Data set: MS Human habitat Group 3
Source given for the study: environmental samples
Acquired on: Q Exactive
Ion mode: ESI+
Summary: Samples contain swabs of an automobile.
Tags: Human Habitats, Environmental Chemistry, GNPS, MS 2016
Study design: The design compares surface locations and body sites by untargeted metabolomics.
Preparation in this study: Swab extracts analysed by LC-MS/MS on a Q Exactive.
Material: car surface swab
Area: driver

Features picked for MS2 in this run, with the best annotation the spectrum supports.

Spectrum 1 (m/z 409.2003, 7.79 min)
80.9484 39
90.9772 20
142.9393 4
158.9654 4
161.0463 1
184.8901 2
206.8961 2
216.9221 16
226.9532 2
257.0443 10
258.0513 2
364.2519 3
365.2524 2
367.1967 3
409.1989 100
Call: No confident match or formula.

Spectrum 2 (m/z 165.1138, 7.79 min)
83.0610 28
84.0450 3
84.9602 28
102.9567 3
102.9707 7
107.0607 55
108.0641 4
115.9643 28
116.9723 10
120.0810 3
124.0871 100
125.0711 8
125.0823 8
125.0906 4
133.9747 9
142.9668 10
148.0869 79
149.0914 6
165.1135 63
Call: Ion formula C8H13N4+; adduct and structure open. Estimated probability 1.00.
Annotated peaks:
  83.0610 C4H7N2+ (C4H6N2 lost)
  107.0607 C6H7N2+ (C2H6N2 lost)
  124.0871 C6H10N3+ (C2H3N lost)
  125.0823 C5H9N4+ (C3H4 lost)
  148.0869 C8H10N3+ (NH3 lost)
  165.1135 C8H13N4+ (precursor)

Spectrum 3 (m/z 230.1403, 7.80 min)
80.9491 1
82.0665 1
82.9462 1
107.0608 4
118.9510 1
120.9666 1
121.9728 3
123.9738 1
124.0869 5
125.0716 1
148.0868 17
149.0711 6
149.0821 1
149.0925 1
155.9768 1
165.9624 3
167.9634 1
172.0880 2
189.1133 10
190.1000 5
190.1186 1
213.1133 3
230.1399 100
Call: Ion formula C12H16N5+; adduct and structure open. Estimated probability 0.94.
Annotated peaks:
  107.0608 C6H7N2+
  124.0869 C6H10N3+
  148.0868 C8H10N3+ (C4H6N2 lost)
  149.0821 C7H9N4+ (C5H7N lost)
  172.0880 C10H10N3+ (C2H6N2 lost)
  189.1133 C10H13N4+ (C2H3N lost)
  213.1133 C12H13N4+ (NH3 lost)
  230.1399 C12H16N5+ (precursor)

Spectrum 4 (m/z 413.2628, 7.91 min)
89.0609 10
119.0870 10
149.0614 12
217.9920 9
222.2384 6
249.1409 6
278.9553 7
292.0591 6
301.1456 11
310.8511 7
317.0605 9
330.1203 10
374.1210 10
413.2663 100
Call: Not annotated.

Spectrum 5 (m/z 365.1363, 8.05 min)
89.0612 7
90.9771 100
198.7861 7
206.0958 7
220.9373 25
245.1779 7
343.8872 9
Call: No annotation.

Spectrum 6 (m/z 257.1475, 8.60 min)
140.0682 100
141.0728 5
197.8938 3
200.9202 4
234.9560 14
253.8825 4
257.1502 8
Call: Unknown.

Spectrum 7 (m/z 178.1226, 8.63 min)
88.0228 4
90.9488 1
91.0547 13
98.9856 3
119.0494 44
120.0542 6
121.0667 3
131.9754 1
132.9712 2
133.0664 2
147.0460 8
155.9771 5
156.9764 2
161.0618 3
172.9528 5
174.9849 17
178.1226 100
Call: Ion formula C11H16NO+; adduct and structure open. Estimated probability 1.00.
Annotated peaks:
  91.0547 C7H7+ (C4H9NO lost)
  119.0494 C8H7O+ (C3H9N lost)
  178.1226 C11H16NO+ (precursor)

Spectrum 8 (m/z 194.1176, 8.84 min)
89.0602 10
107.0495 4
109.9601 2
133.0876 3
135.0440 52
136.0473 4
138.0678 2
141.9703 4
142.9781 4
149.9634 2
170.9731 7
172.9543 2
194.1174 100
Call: Ion formula C11H16NO2+; adduct and structure open. Estimated probability 0.99.
Annotated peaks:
  107.0495 C7H7O+ (C4H9NO lost)
  135.0440 C8H7O2+ (C3H9N lost)
  194.1174 C11H16NO2+ (precursor)
